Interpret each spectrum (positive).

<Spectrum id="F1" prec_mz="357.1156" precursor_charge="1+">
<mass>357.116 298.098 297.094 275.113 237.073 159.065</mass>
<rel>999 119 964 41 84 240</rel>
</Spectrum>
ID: Ion C14H22NaO9+, likely [M+Na]+ of C14H22O9; structure open. (p = 0.99). Retention 271 s.
Candidates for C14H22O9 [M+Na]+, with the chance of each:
0.43 [2-acetyloxy-3-(2,3-diacetyloxypropoxy)propyl] acetate, CC(=O)OCC(COCC(COC(C)=O)OC(C)=O)OC(C)=O
0.13 CC(=O)OCC(COC(C)=O)OCC(COC(C)=O)OC(C)=O
0.09 CC(=O)OCC(COC(C)=O)OC(COC(C)=O)COC(C)=O
0.35 something else
Assigned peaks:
357.116 = precursor
297.094 = C12H18NaO7+
275.113 = C12H19O7+
237.073 = C10H14NaO5+
159.065 = C7H11O4+

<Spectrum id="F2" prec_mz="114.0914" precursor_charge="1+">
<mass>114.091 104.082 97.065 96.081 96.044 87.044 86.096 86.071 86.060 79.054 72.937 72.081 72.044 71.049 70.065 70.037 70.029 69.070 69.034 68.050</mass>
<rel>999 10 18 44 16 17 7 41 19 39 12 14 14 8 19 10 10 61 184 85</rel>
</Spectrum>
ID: The ion is C6H12NO+. (p = 1.00). Retention 268 s.
Assigned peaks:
114.091 = precursor
97.065 = C6H9O+
96.081 = C6H10N+
86.096 = C5H12N+
86.060 = C4H8NO+
79.054 = C6H7+
72.081 = C4H10N+
72.044 = C3H6NO+
71.049 = C4H7O+
70.065 = C4H8N+
70.029 = C3H4NO+
69.070 = C5H9+
69.034 = C4H5O+
68.050 = C4H6N+

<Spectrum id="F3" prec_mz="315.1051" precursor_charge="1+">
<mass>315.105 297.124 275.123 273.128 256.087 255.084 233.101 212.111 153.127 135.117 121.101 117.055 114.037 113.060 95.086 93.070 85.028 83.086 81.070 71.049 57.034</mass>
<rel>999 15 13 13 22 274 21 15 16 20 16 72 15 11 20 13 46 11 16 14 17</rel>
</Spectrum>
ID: Ion C12H20NaO8+, likely [M+Na]+ of C12H20O8; structure open. (p = 0.93). Retention 273 s.
Candidates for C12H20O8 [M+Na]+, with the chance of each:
0.10 [3-(2,3-diacetyloxypropoxy)-2-hydroxypropyl] acetate, CC(=O)OCC(O)COCC(COC(C)=O)OC(C)=O
0.06 CC(=O)OCC(COCC(CO)OC(C)=O)OC(C)=O
0.05 [2-(2,3-diacetyloxypropoxy)-3-hydroxypropyl] acetate, CC(=O)OCC(CO)OCC(COC(C)=O)OC(C)=O
0.79 something else
Assigned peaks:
315.105 = precursor
255.084 = C10H16NaO6+
233.101 = C10H17O6+
153.127 = C10H17O+
135.117 = C10H15+
121.101 = C9H13+
117.055 = C5H9O3+
113.060 = C6H9O2+
95.086 = C7H11+
93.070 = C7H9+
85.028 = C4H5O2+
83.086 = C6H11+
81.070 = C6H9+
71.049 = C4H7O+
57.034 = C3H5O+

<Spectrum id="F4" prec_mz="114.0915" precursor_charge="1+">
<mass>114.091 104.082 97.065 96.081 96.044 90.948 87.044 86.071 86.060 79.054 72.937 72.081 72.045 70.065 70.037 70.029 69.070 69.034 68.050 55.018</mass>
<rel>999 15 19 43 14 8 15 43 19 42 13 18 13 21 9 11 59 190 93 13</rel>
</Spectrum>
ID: The ion is C6H12NO+. (p = 1.00). Retention 262 s.
Assigned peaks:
114.091 = precursor
97.065 = C6H9O+
96.081 = C6H10N+
86.060 = C4H8NO+
79.054 = C6H7+
72.081 = C4H10N+
72.045 = C3H6NO+
70.065 = C4H8N+
70.029 = C3H4NO+
69.070 = C5H9+
69.034 = C4H5O+
68.050 = C4H6N+
55.018 = C3H3O+

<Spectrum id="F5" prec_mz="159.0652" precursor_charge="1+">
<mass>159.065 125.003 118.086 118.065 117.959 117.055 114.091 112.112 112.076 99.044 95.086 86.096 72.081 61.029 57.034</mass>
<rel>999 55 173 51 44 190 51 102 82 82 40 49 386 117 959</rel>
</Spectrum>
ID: The ion is C7H11O4+. (p = 0.98). Retention 270 s.
Candidates, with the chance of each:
0.14 2-acetyloxyprop-1-enyl acetate, CC(=O)OC=C(C)OC(C)=O as [M+H]+
0.13 [(E)-3-acetyloxyprop-2-enyl] acetate, CC(=O)OC=CCOC(C)=O as [M+H]+
0.05 Glyceryl diacetate, CC(=O)OCC(CO)OC(C)=O as [M+H-H2O]+
0.68 something else
Assigned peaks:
159.065 = precursor
117.055 = C5H9O3+
99.044 = C5H7O2+
61.029 = C2H5O2+
57.034 = C3H5O+

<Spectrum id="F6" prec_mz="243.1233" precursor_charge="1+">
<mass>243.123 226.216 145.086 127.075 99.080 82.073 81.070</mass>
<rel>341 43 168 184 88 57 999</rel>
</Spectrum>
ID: The ion is C12H19O5+. (p = 0.97). Retention 286 s.
Assigned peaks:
243.123 = precursor
145.086 = C7H13O3+
127.075 = C7H11O2+
99.080 = C6H11O+
81.070 = C6H9+

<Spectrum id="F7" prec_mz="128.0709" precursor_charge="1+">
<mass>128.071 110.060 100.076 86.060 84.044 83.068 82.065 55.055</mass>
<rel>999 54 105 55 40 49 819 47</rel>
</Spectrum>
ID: The ion is C6H10NO2+. Class: Carboxylic acids and derivatives. (p = 1.00). Retention 285 s.
Assigned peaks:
128.071 = precursor
110.060 = C6H8NO+
100.076 = C5H10NO+
86.060 = C4H8NO+
84.044 = C4H6NO+
82.065 = C5H8N+
55.055 = C4H7+

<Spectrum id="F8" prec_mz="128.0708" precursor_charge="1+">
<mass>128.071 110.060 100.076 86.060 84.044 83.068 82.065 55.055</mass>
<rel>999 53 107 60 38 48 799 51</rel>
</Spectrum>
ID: The ion is C6H10NO2+. Class: Carboxylic acids and derivatives. (p = 1.00). Retention 271 s.
Assigned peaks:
128.071 = precursor
110.060 = C6H8NO+
100.076 = C5H10NO+
86.060 = C4H8NO+
84.044 = C4H6NO+
82.065 = C5H8N+
55.055 = C4H7+

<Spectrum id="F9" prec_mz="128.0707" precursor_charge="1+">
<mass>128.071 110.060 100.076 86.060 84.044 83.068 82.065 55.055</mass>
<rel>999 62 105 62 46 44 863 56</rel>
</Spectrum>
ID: The ion is C6H10NO2+. Class: Carboxylic acids and derivatives. (p = 1.00). Retention 265 s.
Assigned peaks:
128.071 = precursor
110.060 = C6H8NO+
100.076 = C5H10NO+
86.060 = C4H8NO+
84.044 = C4H6NO+
82.065 = C5H8N+
55.055 = C4H7+

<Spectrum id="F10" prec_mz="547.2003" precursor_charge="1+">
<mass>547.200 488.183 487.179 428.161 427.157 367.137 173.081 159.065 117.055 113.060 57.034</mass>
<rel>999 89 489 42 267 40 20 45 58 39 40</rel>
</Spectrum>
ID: Ion C22H36NaO14+, likely [M+Na]+ of C22H36O14; structure open. Class: Glycerolipids. (p = 0.98). Retention 278 s.
Assigned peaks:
547.200 = precursor
487.179 = C20H32NaO12+
427.157 = C18H28NaO10+
367.137 = C16H24NaO8+
173.081 = C8H13O4+
159.065 = C7H11O4+
117.055 = C5H9O3+
113.060 = C6H9O2+
57.034 = C3H5O+

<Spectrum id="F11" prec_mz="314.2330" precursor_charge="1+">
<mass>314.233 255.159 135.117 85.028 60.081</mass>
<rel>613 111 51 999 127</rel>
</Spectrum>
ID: CAR 10:1, C17H32NO4, [M]+ (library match). (acylcarnitine). Retention 284 s.
Assigned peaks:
314.233 = precursor
255.159 = C14H23O4+
135.117 = C10H15+
85.028 = C4H5O2+
60.081 = C3H10N+

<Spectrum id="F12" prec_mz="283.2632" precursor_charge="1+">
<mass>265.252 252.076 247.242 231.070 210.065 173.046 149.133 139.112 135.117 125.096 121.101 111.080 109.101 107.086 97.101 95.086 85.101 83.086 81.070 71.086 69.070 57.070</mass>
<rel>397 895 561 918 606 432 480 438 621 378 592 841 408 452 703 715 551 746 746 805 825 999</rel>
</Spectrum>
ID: The ion is C18H35O2+. (p = 1.00). Retention 274 s.
Assigned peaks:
265.252 = C18H33O+
247.242 = C18H31+
149.133 = C11H17+
139.112 = C9H15O+
135.117 = C10H15+
125.096 = C8H13O+
121.101 = C9H13+
111.080 = C7H11O+
109.101 = C8H13+
107.086 = C8H11+
97.101 = C7H13+
95.086 = C7H11+
85.101 = C6H13+
83.086 = C6H11+
81.070 = C6H9+
71.086 = C5H11+
69.070 = C5H9+
57.070 = C4H9+

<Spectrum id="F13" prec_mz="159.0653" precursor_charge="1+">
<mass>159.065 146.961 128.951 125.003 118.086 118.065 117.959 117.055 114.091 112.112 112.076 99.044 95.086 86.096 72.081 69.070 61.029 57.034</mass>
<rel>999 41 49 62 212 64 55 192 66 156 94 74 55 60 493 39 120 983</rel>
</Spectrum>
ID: The ion is C7H11O4+. May be an in-source fragment. (p = 0.98). Retention 288 s.
Assigned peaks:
159.065 = precursor
117.055 = C5H9O3+
99.044 = C5H7O2+
69.070 = C5H9+
61.029 = C2H5O2+
57.034 = C3H5O+

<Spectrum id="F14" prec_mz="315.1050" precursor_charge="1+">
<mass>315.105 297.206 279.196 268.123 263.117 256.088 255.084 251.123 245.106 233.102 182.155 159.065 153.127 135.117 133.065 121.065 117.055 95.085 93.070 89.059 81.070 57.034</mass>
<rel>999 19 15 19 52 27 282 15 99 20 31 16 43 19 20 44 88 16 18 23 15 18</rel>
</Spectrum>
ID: Ion C12H20NaO8+, likely [M+Na]+ of C12H20O8; structure open. Class: Glycerolipids. (p = 0.98). Retention 264 s.
Candidates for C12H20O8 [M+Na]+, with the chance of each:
0.15 [3-(2,3-diacetyloxypropoxy)-2-hydroxypropyl] acetate, CC(=O)OCC(O)COCC(COC(C)=O)OC(C)=O
0.11 CC(=O)OCC(COCC(CO)OC(C)=O)OC(C)=O
0.04 [3-acetyloxy-2-(2-acetyloxy-1-methoxyethoxy)propyl] acetate, COC(COC(C)=O)OC(COC(C)=O)COC(C)=O
0.04 [2-(2,3-diacetyloxypropoxy)-3-hydroxypropyl] acetate, CC(=O)OCC(CO)OCC(COC(C)=O)OC(C)=O
0.66 something else
Assigned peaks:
315.105 = precursor
255.084 = C10H16NaO6+
233.102 = C10H17O6+
159.065 = C7H11O4+
153.127 = C10H17O+
135.117 = C10H15+
133.065 = C9H9O+
121.065 = C8H9O+
117.055 = C5H9O3+
95.085 = C7H11+
93.070 = C7H9+
89.059 = C4H9O2+
81.070 = C6H9+
57.034 = C3H5O+

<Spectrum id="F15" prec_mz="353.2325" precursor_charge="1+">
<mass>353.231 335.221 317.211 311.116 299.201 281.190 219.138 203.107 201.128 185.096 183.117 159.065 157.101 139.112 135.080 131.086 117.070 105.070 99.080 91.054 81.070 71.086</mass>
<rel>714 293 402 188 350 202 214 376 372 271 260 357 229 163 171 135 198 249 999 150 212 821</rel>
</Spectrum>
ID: The ion is C20H33O5+. (p = 1.00). Retention 286 s.
Assigned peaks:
353.231 = precursor
335.221 = C20H31O4+
317.211 = C20H29O3+
299.201 = C20H27O2+
281.190 = C20H25O+
219.138 = C14H19O2+
185.096 = C13H13O+
183.117 = C14H15+
159.065 = C7H11O4+
157.101 = C12H13+
139.112 = C9H15O+
135.080 = C9H11O+
131.086 = C10H11+
117.070 = C9H9+
105.070 = C8H9+
99.080 = C6H11O+
91.054 = C7H7+
81.070 = C6H9+
71.086 = C5H11+

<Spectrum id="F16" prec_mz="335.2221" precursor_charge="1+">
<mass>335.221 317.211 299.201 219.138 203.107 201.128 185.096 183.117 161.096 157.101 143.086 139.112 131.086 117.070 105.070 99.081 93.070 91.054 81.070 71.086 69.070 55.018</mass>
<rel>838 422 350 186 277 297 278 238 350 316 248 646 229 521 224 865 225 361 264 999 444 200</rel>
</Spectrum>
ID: The ion is C20H31O4+. (p = 1.00). Retention 285 s.
Assigned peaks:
335.221 = precursor
317.211 = C20H29O3+
299.201 = C20H27O2+
219.138 = C14H19O2+
203.107 = C13H15O2+
201.128 = C14H17O+
183.117 = C14H15+
161.096 = C11H13O+
157.101 = C12H13+
143.086 = C11H11+
139.112 = C9H15O+
131.086 = C10H11+
117.070 = C9H9+
105.070 = C8H9+
99.081 = C6H11O+
93.070 = C7H9+
91.054 = C7H7+
81.070 = C6H9+
71.086 = C5H11+
69.070 = C5H9+
55.018 = C3H3O+

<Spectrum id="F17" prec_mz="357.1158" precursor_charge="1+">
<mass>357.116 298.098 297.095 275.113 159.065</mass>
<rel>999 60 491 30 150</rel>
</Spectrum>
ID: Ion C14H22NaO9+, likely [M+Na]+ of C14H22O9; structure open. (p = 0.99). Retention 265 s.
Candidates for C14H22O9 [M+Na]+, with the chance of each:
0.43 [2-acetyloxy-3-(2,3-diacetyloxypropoxy)propyl] acetate, CC(=O)OCC(COCC(COC(C)=O)OC(C)=O)OC(C)=O
0.13 CC(=O)OCC(COC(C)=O)OCC(COC(C)=O)OC(C)=O
0.09 CC(=O)OCC(COC(C)=O)OC(COC(C)=O)COC(C)=O
0.35 something else
Assigned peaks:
357.116 = precursor
297.095 = C12H18NaO7+
275.113 = C12H19O7+
159.065 = C7H11O4+

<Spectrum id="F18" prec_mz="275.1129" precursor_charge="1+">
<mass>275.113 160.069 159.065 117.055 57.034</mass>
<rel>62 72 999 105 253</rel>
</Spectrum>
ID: Tentative composition C12H19O7+. May be an in-source fragment. (p = 0.84). Retention 268 s.
Assigned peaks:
275.113 = precursor
159.065 = C7H11O4+
117.055 = C5H9O3+
57.034 = C3H5O+

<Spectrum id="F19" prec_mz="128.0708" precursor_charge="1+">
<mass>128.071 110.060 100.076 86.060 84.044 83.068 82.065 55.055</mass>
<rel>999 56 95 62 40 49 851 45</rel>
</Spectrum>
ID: The ion is C6H10NO2+. Class: Carboxylic acids and derivatives. (p = 1.00). Retention 277 s.
Assigned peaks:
128.071 = precursor
110.060 = C6H8NO+
100.076 = C5H10NO+
86.060 = C4H8NO+
84.044 = C4H6NO+
82.065 = C5H8N+
55.055 = C4H7+

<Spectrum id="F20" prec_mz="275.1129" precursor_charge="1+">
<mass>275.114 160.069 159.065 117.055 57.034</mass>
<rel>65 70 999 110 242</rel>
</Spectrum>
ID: The ion is C12H19O7+. This ion alone may not settle the call. (p = 0.93). Retention 273 s.
Assigned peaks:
275.114 = precursor
159.065 = C7H11O4+
117.055 = C5H9O3+
57.034 = C3H5O+

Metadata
Species: Baboon
MS platform: Q Exactive
Preparation in this study: Polar C18 column, positive polarity, Q Exactive Plus, data-dependent MS2.
Study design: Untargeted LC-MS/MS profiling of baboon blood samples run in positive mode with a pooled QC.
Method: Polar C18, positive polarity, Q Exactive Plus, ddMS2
Material: blood
Title: UTEP Baboon Blood Polar-C18 Positive-Polarity QExactivePlus ddMS2
